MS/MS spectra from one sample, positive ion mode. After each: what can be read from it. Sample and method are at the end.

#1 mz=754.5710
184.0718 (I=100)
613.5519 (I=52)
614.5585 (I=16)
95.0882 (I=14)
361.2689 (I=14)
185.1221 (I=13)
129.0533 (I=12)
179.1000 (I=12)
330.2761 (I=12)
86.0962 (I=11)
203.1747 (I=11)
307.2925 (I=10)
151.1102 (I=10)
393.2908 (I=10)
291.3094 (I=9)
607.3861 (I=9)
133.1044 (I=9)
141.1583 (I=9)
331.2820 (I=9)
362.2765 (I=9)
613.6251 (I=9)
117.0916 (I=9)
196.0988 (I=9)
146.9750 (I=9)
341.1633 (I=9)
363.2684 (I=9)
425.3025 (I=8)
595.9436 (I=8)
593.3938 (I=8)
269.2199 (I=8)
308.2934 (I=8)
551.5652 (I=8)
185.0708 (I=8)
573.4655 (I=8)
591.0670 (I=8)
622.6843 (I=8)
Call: The ion is best explained as C43H81NO7P+. RT 10.1 min.
Annotated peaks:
  m/z 86.0962 C5H12N+
  m/z 117.0916 C6H13O2+
  m/z 308.2934 C20H38NO+
  m/z 363.2684 C26H35O+
  m/z 425.3025 C21H46O6P+
  m/z 613.5519 C41H73O3+

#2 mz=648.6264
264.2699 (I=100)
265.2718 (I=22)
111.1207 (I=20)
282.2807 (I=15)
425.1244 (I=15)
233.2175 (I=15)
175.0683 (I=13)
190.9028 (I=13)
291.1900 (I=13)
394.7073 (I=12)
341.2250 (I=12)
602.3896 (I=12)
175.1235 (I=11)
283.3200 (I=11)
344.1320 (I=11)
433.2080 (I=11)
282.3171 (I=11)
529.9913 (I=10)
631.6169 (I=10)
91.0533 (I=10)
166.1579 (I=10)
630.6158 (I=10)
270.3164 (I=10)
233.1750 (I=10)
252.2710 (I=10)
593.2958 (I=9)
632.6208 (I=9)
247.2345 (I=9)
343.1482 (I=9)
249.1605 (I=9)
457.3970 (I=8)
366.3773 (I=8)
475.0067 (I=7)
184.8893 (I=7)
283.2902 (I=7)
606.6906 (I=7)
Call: Lipid: Cer 18:1;O2/24:1 (C42H81NO3, [M+H]+). Double-bond positions are not determined. RT 9.9 min.
Annotated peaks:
  m/z 91.0533 C7H7+
  m/z 264.2699 C18H34N+
  m/z 270.3164 C18H40N+
  m/z 282.2807 C18H36NO+
  m/z 282.3171 C19H40N+
  m/z 630.6158 C42H80NO2+

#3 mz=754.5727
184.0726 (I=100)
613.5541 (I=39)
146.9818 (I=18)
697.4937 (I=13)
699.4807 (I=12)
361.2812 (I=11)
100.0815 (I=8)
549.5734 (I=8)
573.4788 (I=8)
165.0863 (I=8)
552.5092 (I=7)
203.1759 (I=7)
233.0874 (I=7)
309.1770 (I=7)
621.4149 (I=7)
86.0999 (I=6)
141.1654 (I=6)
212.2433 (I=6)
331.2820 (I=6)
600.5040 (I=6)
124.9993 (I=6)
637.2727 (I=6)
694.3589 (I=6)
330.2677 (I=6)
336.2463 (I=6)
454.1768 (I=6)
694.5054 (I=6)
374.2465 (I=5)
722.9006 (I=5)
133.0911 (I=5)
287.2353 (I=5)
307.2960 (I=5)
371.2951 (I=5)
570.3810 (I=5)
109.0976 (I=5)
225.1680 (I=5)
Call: Ion formula C43H81NO7P+; adduct and structure open. RT 8.6 min.
Annotated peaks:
  m/z 124.9993 C2H6O4P+
  m/z 184.0726 C5H15NO4P+
  m/z 287.2353 C20H31O+
  m/z 371.2951 C25H39O2+
  m/z 613.5541 C41H73O3+

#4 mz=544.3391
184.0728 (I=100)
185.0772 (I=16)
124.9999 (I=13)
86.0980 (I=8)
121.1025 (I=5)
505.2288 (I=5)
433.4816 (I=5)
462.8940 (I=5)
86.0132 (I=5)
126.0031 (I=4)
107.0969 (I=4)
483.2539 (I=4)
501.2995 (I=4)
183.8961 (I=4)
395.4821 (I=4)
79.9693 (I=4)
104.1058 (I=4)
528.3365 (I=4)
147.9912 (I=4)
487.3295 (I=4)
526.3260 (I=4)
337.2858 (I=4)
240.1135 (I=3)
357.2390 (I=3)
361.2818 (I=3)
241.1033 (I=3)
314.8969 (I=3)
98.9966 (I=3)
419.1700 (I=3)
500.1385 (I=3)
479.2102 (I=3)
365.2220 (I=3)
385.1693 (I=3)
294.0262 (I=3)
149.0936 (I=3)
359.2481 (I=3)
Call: Level 3: LPC 20:4 | C28H50NO7P | [M+H]+. RT 6.7 min.
Annotated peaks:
  m/z 124.9999 C2H6O4P+
  m/z 184.0728 C5H15NO4P+
  m/z 501.2995 C26H46O7P+

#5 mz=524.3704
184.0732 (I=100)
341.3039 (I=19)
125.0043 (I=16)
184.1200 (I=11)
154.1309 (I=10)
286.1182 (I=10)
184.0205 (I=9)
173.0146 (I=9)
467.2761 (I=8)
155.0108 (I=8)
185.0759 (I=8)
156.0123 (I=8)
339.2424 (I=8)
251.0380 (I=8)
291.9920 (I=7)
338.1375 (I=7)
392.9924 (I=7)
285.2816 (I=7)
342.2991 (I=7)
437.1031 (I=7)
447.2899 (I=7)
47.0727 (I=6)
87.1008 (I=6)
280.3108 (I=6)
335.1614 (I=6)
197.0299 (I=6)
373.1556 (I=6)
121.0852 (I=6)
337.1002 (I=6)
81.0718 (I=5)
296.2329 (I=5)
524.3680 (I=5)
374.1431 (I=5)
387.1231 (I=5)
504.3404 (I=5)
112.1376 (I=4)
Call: Ion formula C26H55NO7P+; adduct and structure open. Likely class: Glycerophospholipids. RT 7.3 min.
Annotated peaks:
  m/z 121.0852 C5H13O3+
  m/z 155.0108 C3H8O5P+
  m/z 184.0732 C5H15NO4P+
  m/z 341.3039 C21H41O3+
  m/z 342.2991 C20H40NO3+
  m/z 524.3680 precursor

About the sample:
Species: Mus musculus
Acquired on: maXis
Preparation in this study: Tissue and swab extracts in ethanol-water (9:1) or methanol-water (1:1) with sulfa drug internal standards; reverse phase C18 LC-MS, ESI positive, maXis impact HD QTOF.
Sex: female
Health: healthy
Extract: ethanol-water (9:1)
Method: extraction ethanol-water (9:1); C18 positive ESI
Genotype: germ free
Study: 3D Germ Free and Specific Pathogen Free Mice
Tags: mouse
Accession: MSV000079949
